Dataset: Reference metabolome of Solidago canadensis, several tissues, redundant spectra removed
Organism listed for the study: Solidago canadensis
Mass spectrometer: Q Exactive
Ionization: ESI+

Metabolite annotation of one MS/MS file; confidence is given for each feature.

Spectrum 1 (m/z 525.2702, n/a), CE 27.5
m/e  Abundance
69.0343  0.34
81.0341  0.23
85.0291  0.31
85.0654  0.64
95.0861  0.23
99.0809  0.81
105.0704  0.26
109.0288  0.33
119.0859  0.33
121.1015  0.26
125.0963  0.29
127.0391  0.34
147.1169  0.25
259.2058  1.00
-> Composition C27H41O10+; not identified further. (p = 0.96).
Fragment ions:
69.0343 C4H5O+
81.0341 C5H5O+
85.0291 C4H5O2+
85.0654 C5H9O+
95.0861 C7H11+
99.0809 C6H11O+
105.0704 C8H9+
109.0288 C6H5O2+
119.0859 C9H11+
121.1015 C9H13+
125.0963 C8H13O+
127.0391 C6H7O3+
147.1169 C11H15+
259.2058 C18H27O+

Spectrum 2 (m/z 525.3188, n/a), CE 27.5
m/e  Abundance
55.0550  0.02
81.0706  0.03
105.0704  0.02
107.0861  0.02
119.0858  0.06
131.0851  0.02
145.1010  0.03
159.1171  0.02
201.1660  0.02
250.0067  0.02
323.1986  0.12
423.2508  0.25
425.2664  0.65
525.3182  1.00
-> Ion C30H46NaO6+, likely [M+Na]+ of C30H46O6; structure open. Likely class: Prenol lipids. (p = 0.99).
Fragment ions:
119.0858 C9H11+
145.1010 C11H13+
323.1986 C20H28NaO2+
423.2508 C25H36NaO4+
425.2664 C25H38NaO4+
525.3182 C30H46NaO6+ precursor

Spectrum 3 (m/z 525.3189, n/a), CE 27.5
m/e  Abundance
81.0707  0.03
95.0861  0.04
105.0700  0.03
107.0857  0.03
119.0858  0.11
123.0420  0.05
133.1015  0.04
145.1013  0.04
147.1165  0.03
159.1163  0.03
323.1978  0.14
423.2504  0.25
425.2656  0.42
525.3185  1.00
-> Ion C30H46NaO6+, likely [M+Na]+ of C30H46O6; structure open. Likely class: Prenol lipids. (p = 0.97).
Fragment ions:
81.0707 C6H9+
95.0861 C7H11+
105.0700 C8H9+
107.0857 C8H11+
119.0858 C9H11+
123.0420 C5H8NaO2+
133.1015 C10H13+
145.1013 C11H13+
147.1165 C11H15+
159.1163 C12H15+
323.1978 C20H28NaO2+
423.2504 C25H36NaO4+
425.2656 C25H38NaO4+
525.3185 C30H46NaO6+ precursor

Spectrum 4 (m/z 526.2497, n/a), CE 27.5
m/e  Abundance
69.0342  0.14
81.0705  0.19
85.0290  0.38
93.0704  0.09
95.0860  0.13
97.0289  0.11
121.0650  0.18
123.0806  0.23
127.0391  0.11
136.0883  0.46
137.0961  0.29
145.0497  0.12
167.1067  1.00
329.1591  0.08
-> Composition C22H40NO13+; not identified further. (p = 1.00).
Fragment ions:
69.0342 C4H5O+
81.0705 C6H9+
85.0290 C4H5O2+
93.0704 C7H9+
95.0860 C7H11+
97.0289 C5H5O2+
121.0650 C8H9O+
123.0806 C8H11O+
127.0391 C6H7O3+
136.0883 C9H12O+•
137.0961 C9H13O+
145.0497 C6H9O4+
167.1067 C10H15O2+
329.1591 C16H25O7+

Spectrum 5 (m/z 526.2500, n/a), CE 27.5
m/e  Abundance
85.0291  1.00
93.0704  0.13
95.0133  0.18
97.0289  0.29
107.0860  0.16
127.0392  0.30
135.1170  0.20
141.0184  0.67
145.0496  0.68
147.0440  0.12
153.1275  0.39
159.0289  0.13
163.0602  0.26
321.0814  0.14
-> Ion C22H40NO13+, likely [M+NH4]+ of C22H36O13; structure open. (p = 0.99).
Fragment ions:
85.0291 C4H5O2+
93.0704 C7H9+
95.0133 C5H3O2+
97.0289 C5H5O2+
107.0860 C8H11+
127.0392 C6H7O3+
135.1170 C10H15+
141.0184 C6H5O4+
145.0496 C6H9O4+
147.0440 C9H7O2+
153.1275 C10H17O+
159.0289 C6H7O5+
163.0602 C6H11O5+
321.0814 C12H17O10+

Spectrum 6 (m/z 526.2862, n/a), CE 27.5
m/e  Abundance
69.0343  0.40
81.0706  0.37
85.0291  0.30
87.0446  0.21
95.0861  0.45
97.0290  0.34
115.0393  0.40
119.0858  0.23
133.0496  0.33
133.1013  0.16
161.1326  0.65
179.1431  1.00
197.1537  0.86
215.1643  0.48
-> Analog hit: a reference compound | CC1CCC2(O1)C(C)(C)CC(OC1OC(COC3OCC(O)(CO)C3O)C(O)C(O)C1O)CC2(C)O | [M+NH4]+ | delta -14.0157 | -CH2. Ion C23H44NO12+, neutral C23H40O12. The formula is firmer than the structure.
Fragment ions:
69.0343 C4H5O+
81.0706 C6H9+
85.0291 C4H5O2+
87.0446 C4H7O2+
95.0861 C7H11+
97.0290 C5H5O2+
115.0393 C5H7O3+
119.0858 C9H11+
133.0496 C5H9O4+
133.1013 C10H13+
161.1326 C12H17+
179.1431 C12H19O+
197.1537 C12H21O2+
215.1643 C12H23O3+

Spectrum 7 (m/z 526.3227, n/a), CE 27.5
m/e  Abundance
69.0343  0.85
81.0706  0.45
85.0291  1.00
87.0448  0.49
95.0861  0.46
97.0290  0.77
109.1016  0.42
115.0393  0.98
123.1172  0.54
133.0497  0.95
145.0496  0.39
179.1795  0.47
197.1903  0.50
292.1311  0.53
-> Composition C24H48NO11+; not identified further. (p = 1.00).
Fragment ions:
69.0343 C4H5O+
81.0706 C6H9+
85.0291 C4H5O2+
87.0448 C4H7O2+
95.0861 C7H11+
97.0290 C5H5O2+
109.1016 C8H13+
115.0393 C5H7O3+
123.1172 C9H15+
133.0497 C5H9O4+
145.0496 C6H9O4+
179.1795 C13H23+
197.1903 C13H25O+

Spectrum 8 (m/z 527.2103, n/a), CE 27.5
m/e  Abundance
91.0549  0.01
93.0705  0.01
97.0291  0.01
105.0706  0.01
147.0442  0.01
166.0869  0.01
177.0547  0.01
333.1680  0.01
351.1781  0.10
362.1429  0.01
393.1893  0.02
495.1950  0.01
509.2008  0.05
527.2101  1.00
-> Ion C23H36NaO12+, likely [M+Na]+ of C23H36O12; structure open. (p = 0.96).
Fragment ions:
91.0549 C7H7+
93.0705 C7H9+
97.0291 C5H5O2+
105.0706 C8H9+
147.0442 C9H7O2+
177.0547 C10H9O3+
333.1680 C17H26NaO5+
351.1781 C17H28NaO6+
393.1893 C19H30NaO7+
509.2008 C23H34NaO11+
527.2101 C23H36NaO12+ precursor

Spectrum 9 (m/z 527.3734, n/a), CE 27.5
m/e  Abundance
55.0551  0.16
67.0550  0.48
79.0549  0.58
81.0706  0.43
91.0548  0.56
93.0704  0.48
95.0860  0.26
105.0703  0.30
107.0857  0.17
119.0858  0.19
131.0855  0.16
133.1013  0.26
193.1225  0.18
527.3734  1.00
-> Composition C33H51O5+; not identified further. (p = 0.97).
Fragment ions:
55.0551 C4H7+
67.0550 C5H7+
79.0549 C6H7+
81.0706 C6H9+
91.0548 C7H7+
93.0704 C7H9+
95.0860 C7H11+
105.0703 C8H9+
107.0857 C8H11+
119.0858 C9H11+
131.0855 C10H11+
133.1013 C10H13+
193.1225 C12H17O2+
527.3734 C33H51O5+ precursor

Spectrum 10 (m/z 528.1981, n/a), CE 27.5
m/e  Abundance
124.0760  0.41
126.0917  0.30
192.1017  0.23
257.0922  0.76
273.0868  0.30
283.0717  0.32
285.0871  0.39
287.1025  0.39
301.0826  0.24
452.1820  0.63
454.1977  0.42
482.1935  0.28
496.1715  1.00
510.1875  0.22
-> Ion C26H30N3O9+, likely [M+H]+ of C26H29N3O9; structure open. (p = 0.92).
Fragment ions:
124.0760 C7H10NO+
126.0917 C7H12NO+
192.1017 C11H14NO2+
257.0922 C14H13N2O3+
273.0868 C14H13N2O4+
283.0717 C15H11N2O4+
285.0871 C15H13N2O4+
287.1025 C15H15N2O4+
301.0826 C15H13N2O5+
452.1820 C24H26N3O6+
454.1977 C24H28N3O6+
482.1935 C25H28N3O7+
496.1715 C25H26N3O8+
510.1875 C26H28N3O8+

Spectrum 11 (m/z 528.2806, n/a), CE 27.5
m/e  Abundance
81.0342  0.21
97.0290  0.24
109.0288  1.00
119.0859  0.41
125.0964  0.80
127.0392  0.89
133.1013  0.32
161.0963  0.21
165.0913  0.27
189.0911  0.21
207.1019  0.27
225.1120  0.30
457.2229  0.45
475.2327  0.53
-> Ion C26H42NO10+, likely [M+NH4]+ of C26H38O10; structure open. (p = 0.99).
Fragment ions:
81.0342 C5H5O+
97.0290 C5H5O2+
109.0288 C6H5O2+
119.0859 C9H11+
125.0964 C8H13O+
127.0392 C6H7O3+
133.1013 C10H13+
161.0963 C11H13O+
165.0913 C10H13O2+
189.0911 C12H13O2+
207.1019 C12H15O3+
225.1120 C12H17O4+
457.2229 C26H33O7+
475.2327 C26H35O8+

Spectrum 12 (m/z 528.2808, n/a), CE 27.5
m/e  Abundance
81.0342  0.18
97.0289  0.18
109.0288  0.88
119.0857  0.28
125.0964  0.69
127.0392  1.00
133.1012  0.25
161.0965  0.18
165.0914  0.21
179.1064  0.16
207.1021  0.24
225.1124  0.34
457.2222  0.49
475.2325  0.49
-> Ion C26H42NO10+, likely [M+NH4]+ of C26H38O10; structure open. (p = 0.99).
Fragment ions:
81.0342 C5H5O+
97.0289 C5H5O2+
109.0288 C6H5O2+
119.0857 C9H11+
125.0964 C8H13O+
127.0392 C6H7O3+
133.1012 C10H13+
161.0965 C11H13O+
165.0914 C10H13O2+
179.1064 C11H15O2+
207.1021 C12H15O3+
225.1124 C12H17O4+
457.2222 C26H33O7+
475.2325 C26H35O8+

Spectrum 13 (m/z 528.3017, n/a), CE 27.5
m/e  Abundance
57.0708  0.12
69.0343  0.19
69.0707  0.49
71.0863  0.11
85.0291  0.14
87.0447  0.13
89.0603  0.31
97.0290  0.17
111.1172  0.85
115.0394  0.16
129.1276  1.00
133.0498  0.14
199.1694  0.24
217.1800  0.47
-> Ion C23H46NO12+, likely [M+NH4]+ of C23H42O12; structure open. (p = 0.95).
Fragment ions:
57.0708 C4H9+
69.0343 C4H5O+
69.0707 C5H9+
71.0863 C5H11+
85.0291 C4H5O2+
87.0447 C4H7O2+
89.0603 C4H9O2+
97.0290 C5H5O2+
111.1172 C8H15+
115.0394 C5H7O3+
129.1276 C8H17O+
133.0498 C5H9O4+
199.1694 C12H23O2+
217.1800 C12H25O3+

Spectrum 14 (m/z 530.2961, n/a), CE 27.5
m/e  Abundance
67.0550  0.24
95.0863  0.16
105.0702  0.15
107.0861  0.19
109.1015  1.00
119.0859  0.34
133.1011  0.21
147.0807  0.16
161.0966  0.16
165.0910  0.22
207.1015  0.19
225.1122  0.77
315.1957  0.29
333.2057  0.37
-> Ion C26H44NO10+, likely [M+NH4]+ of C26H40O10; structure open. (p = 0.97).
Fragment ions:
67.0550 C5H7+
95.0863 C7H11+
105.0702 C8H9+
107.0861 C8H11+
109.1015 C8H13+
119.0859 C9H11+
133.1011 C10H13+
147.0807 C10H11O+
161.0966 C11H13O+
165.0910 C10H13O2+
207.1015 C12H15O3+
225.1122 C12H17O4+
333.2057 C20H29O4+

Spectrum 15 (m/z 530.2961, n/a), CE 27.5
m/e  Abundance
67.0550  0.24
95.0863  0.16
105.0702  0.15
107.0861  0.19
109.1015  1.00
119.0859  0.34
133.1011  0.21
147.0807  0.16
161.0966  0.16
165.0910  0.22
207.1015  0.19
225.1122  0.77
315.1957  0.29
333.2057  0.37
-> Ion C26H44NO10+, likely [M+NH4]+ of C26H40O10; structure open. (p = 0.97).
Fragment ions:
67.0550 C5H7+
95.0863 C7H11+
105.0702 C8H9+
107.0861 C8H11+
109.1015 C8H13+
119.0859 C9H11+
133.1011 C10H13+
147.0807 C10H11O+
161.0966 C11H13O+
165.0910 C10H13O2+
207.1015 C12H15O3+
225.1122 C12H17O4+
333.2057 C20H29O4+

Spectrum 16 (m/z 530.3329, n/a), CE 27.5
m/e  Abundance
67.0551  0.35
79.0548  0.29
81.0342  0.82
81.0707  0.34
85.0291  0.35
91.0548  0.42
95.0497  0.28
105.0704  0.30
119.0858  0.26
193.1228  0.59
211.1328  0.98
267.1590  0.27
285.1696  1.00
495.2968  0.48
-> Ion C27H48NO9+, likely [M+NH4]+ of C27H44O9; structure open. (p = 0.97).
Fragment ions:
67.0551 C5H7+
79.0548 C6H7+
81.0342 C5H5O+
81.0707 C6H9+
85.0291 C4H5O2+
91.0548 C7H7+
95.0497 C6H7O+
105.0704 C8H9+
119.0858 C9H11+
193.1228 C12H17O2+
211.1328 C12H19O3+
267.1590 C15H23O4+
285.1696 C15H25O5+
495.2968 C27H43O8+

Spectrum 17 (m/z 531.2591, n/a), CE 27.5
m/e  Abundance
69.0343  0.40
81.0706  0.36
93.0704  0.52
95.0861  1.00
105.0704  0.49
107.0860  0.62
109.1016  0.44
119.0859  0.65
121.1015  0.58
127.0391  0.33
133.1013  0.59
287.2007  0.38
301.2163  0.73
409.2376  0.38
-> Ion formula probably C29H39O9+. (p = 0.69).
Fragment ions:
69.0343 C4H5O+
81.0706 C6H9+
93.0704 C7H9+
95.0861 C7H11+
105.0704 C8H9+
107.0860 C8H11+
109.1016 C8H13+
119.0859 C9H11+
121.1015 C9H13+
127.0391 C6H7O3+
133.1013 C10H13+
287.2007 C19H27O2+
301.2163 C20H29O2+
409.2376 C26H33O4+

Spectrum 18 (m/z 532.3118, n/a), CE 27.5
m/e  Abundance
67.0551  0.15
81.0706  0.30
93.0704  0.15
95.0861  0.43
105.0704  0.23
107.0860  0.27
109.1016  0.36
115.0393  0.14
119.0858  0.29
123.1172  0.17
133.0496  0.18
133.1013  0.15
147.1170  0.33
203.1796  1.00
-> Ion C26H46NO10+, likely [M+NH4]+ of C26H42O10; structure open. Likely class: Prenol lipids. (p = 0.95).
Fragment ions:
67.0551 C5H7+
81.0706 C6H9+
93.0704 C7H9+
95.0861 C7H11+
105.0704 C8H9+
107.0860 C8H11+
109.1016 C8H13+
115.0393 C5H7O3+
119.0858 C9H11+
123.1172 C9H15+
133.0496 C5H9O4+
133.1013 C10H13+
147.1170 C11H15+
203.1796 C15H23+

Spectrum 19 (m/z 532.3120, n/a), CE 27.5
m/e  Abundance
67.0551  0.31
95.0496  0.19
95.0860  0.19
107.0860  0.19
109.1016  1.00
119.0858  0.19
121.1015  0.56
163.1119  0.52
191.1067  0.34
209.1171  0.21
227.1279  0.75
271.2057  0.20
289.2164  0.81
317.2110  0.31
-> Ion C26H46NO10+, likely [M+NH4]+ of C26H42O10; structure open. (p = 0.99).
Ranked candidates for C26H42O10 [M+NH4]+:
CC1(CCOC2OC(CO)C(O)C(O)C2O)CCC23OC2(C1)C(O)CC1C(C)(C(=O)O)CCCC13C, p=22%
CC1(CCOC2OC(CO)C(O)C(O)C2O)CCC2(O)C(CC(=O)C3C(C)(C(=O)O)CCCC32C)C1, p=5%
CC1(CCOC2OC(CO)C(O)C(O)C2O)CCC2C(C1)OC(=O)CC1C(C)(C(=O)O)CCCC21C, p=4%
none of these, p=69%
Fragment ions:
67.0551 C5H7+
95.0496 C6H7O+
95.0860 C7H11+
107.0860 C8H11+
109.1016 C8H13+
119.0858 C9H11+
121.1015 C9H13+
163.1119 C11H15O+
191.1067 C12H15O2+
209.1171 C12H17O3+
227.1279 C12H19O4+
271.2057 C19H27O+
289.2164 C19H29O2+

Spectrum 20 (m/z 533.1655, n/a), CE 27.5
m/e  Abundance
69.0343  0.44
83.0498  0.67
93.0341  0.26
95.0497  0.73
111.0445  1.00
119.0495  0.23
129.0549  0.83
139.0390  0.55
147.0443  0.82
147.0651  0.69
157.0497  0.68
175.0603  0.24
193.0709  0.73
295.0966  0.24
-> Ion formula probably C26H29O12+. (p = 0.80).
Fragment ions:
69.0343 C4H5O+
83.0498 C5H7O+
93.0341 C6H5O+
95.0497 C6H7O+
111.0445 C6H7O2+
119.0495 C8H7O+
129.0549 C6H9O3+
139.0390 C7H7O3+
147.0443 C9H7O2+
147.0651 C6H11O4+
157.0497 C7H9O4+
175.0603 C7H11O5+
193.0709 C7H13O6+
295.0966 C18H15O4+

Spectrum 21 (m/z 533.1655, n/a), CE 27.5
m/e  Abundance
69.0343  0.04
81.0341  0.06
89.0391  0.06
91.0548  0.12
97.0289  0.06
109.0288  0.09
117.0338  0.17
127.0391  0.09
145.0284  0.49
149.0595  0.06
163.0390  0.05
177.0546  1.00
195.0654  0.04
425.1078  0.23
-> Composition C26H29O12+; not identified further. Likely class: Cinnamic acids and derivatives. (p = 1.00).
Fragment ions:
81.0341 C5H5O+
89.0391 C7H5+
91.0548 C7H7+
97.0289 C5H5O2+
109.0288 C6H5O2+
117.0338 C8H5O+
127.0391 C6H7O3+
145.0284 C9H5O2+
149.0595 C9H9O2+
163.0390 C9H7O3+
177.0546 C10H9O3+
195.0654 C10H11O4+
425.1078 C19H21O11+

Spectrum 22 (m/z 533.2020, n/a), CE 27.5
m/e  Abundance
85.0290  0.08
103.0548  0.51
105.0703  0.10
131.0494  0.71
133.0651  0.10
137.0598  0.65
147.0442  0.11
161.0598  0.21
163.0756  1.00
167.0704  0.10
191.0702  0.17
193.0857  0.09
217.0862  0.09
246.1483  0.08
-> Composition C27H33O11+; not identified further. (p = 0.95).
Fragment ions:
85.0290 C4H5O2+
103.0548 C8H7+
105.0703 C8H9+
131.0494 C9H7O+
133.0651 C9H9O+
137.0598 C8H9O2+
147.0442 C9H7O2+
161.0598 C10H9O2+
163.0756 C10H11O2+
167.0704 C9H11O3+
191.0702 C11H11O3+
193.0857 C11H13O3+
217.0862 C13H13O3+

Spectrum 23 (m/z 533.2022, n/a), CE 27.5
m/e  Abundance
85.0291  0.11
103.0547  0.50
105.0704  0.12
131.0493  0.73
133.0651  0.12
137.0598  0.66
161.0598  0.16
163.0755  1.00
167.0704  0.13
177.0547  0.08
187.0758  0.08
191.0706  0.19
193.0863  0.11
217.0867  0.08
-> Composition C27H33O11+; not identified further. (p = 0.95).
Fragment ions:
85.0291 C4H5O2+
103.0547 C8H7+
105.0704 C8H9+
131.0493 C9H7O+
133.0651 C9H9O+
137.0598 C8H9O2+
161.0598 C10H9O2+
163.0755 C10H11O2+
167.0704 C9H11O3+
177.0547 C10H9O3+
187.0758 C12H11O2+
191.0706 C11H11O3+
193.0863 C11H13O3+
217.0867 C13H13O3+

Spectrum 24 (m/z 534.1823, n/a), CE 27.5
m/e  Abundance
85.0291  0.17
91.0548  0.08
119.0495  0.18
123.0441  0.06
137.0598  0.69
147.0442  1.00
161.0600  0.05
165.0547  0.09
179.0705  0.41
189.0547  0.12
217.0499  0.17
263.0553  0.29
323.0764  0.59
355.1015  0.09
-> Ion C22H32NO14+, likely [M+NH4]+ of C22H28O14; structure open. (p = 0.98).
Fragment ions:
85.0291 C4H5O2+
91.0548 C7H7+
119.0495 C8H7O+
123.0441 C7H7O2+
137.0598 C8H9O2+
147.0442 C9H7O2+
161.0600 C10H9O2+
165.0547 C9H9O3+
179.0705 C10H11O3+
189.0547 C11H9O3+
217.0499 C12H9O4+
263.0553 C13H11O6+
323.0764 C15H15O8+

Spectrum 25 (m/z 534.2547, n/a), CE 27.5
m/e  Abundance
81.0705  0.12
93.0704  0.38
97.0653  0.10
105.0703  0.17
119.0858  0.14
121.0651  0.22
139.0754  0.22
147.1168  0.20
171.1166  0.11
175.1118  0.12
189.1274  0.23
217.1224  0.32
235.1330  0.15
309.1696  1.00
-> Composition C24H40NO12+; not identified further. (p = 0.93).
Fragment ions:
81.0705 C6H9+
93.0704 C7H9+
97.0653 C6H9O+
105.0703 C8H9+
119.0858 C9H11+
121.0651 C8H9O+
139.0754 C8H11O2+
147.1168 C11H15+
171.1166 C13H15+
175.1118 C12H15O+
189.1274 C13H17O+
217.1224 C14H17O2+
235.1330 C14H19O3+
309.1696 C17H25O5+

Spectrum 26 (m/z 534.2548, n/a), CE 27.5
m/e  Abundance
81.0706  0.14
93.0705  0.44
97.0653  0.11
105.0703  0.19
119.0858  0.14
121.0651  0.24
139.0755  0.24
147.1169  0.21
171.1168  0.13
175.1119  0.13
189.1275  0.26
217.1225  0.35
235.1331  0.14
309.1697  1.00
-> Composition C24H40NO12+; not identified further. (p = 0.93).
Fragment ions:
81.0706 C6H9+
93.0705 C7H9+
97.0653 C6H9O+
105.0703 C8H9+
119.0858 C9H11+
121.0651 C8H9O+
139.0755 C8H11O2+
147.1169 C11H15+
171.1168 C13H15+
175.1119 C12H15O+
189.1275 C13H17O+
217.1225 C14H17O2+
235.1331 C14H19O3+
309.1697 C17H25O5+

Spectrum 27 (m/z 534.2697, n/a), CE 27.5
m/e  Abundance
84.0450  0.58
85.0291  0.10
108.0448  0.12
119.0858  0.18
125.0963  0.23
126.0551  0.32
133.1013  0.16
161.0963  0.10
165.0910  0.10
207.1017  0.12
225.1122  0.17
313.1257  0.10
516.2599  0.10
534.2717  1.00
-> Ion formula probably C28H40NO9+. (p = 0.63).
Fragment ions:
84.0450 C4H6NO+
85.0291 C4H5O2+
108.0448 C6H6NO+
119.0858 C9H11+
125.0963 C8H13O+
126.0551 C6H8NO2+
133.1013 C10H13+
161.0963 C11H13O+
165.0910 C10H13O2+
207.1017 C12H15O3+
225.1122 C12H17O4+
516.2599 C28H38NO8+
534.2717 C28H40NO9+ precursor

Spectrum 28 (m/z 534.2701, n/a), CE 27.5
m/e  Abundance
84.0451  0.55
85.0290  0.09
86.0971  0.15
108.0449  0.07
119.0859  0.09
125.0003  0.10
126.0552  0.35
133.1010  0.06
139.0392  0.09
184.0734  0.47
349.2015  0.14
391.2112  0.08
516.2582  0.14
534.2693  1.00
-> Formula only (level 4): ion C28H40NO9+; adduct uncertain.
Fragment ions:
84.0451 C4H6NO+
85.0290 C4H5O2+
86.0971 C5H12N+
108.0449 C6H6NO+
119.0859 C9H11+
126.0552 C6H8NO2+
133.1010 C10H13+
139.0392 C7H7O3+
184.0734 C9H12O4+•
349.2015 C20H29O5+
391.2112 C22H31O6+
534.2693 C28H40NO9+ precursor

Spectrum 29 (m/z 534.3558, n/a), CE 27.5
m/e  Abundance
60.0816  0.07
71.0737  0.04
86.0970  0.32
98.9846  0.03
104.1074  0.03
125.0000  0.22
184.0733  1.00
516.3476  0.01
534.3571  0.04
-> Lipid: LPC 19:2 (C27H52NO7P, [M+H]+).
Fragment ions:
60.0816 C3H10N+
86.0970 C5H12N+
125.0000 C2H6O4P+
184.0733 C5H15NO4P+
534.3571 C27H53NO7P+ precursor

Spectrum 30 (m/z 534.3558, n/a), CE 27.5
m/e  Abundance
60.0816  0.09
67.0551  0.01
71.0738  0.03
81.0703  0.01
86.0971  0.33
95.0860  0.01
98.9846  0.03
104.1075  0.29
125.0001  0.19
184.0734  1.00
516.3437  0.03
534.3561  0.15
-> [M+H]+ of LPC 19:2, C27H52NO7P (rule-based lipid annotation). Double-bond position and branching are not determined.
Fragment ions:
60.0816 C3H10N+
86.0971 C5H12N+
104.1075 C5H14NO+
125.0001 C2H6O4P+
184.0734 C5H15NO4P+
534.3561 C27H53NO7P+ precursor

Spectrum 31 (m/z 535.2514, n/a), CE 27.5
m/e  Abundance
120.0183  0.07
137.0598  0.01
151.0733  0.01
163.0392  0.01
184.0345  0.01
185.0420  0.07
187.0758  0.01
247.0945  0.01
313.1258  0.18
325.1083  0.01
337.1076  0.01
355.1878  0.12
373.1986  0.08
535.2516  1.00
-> Ion C26H40NaO10+, likely [M+Na]+ of C26H40O10; structure open. (p = 0.98).
Fragment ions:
137.0598 C8H9O2+
151.0733 C7H12NaO2+
163.0392 C9H7O3+
185.0420 C6H10NaO5+
187.0758 C12H11O2+
247.0945 C12H16NaO4+
313.1258 C13H22NaO7+
355.1878 C20H28NaO4+
373.1986 C20H30NaO5+
535.2516 C26H40NaO10+ precursor

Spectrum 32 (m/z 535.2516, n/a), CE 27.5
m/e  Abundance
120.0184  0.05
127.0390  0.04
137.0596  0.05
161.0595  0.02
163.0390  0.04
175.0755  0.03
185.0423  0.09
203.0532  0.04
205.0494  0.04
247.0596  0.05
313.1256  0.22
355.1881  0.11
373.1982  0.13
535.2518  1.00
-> Ion C26H40NaO10+, likely [M+Na]+ of C26H40O10; structure open. (p = 0.96).
Fragment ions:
127.0390 C6H7O3+
137.0596 C8H9O2+
161.0595 C10H9O2+
163.0390 C9H7O3+
175.0755 C11H11O2+
185.0423 C6H10NaO5+
203.0532 C6H12NaO6+
205.0494 C11H9O4+
313.1256 C13H22NaO7+
355.1881 C20H28NaO4+
373.1982 C20H30NaO5+
535.2518 C26H40NaO10+ precursor

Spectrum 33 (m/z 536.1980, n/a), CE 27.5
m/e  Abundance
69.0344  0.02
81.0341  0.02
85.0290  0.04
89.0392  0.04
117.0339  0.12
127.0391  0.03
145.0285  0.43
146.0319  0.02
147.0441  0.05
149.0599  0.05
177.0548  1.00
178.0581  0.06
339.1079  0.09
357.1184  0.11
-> C22H30O14, seen as [M+NH4]+. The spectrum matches Arillatose B, COc1cc(C=CC(=O)OCC2OC(OC3(CO)OC(CO)C(O)C3O)C(O)C(O)C2O)ccc1O (MSI level 2). A positional isomer or stereoisomer could give the same spectrum. Belongs to Cinnamic acids and derivatives.
Fragment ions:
69.0344 C4H5O+
81.0341 C5H5O+
85.0290 C4H5O2+
89.0392 C7H5+
117.0339 C8H5O+
127.0391 C6H7O3+
145.0285 C9H5O2+
149.0599 C9H9O2+
177.0548 C10H9O3+
339.1079 C16H19O8+
357.1184 C16H21O9+
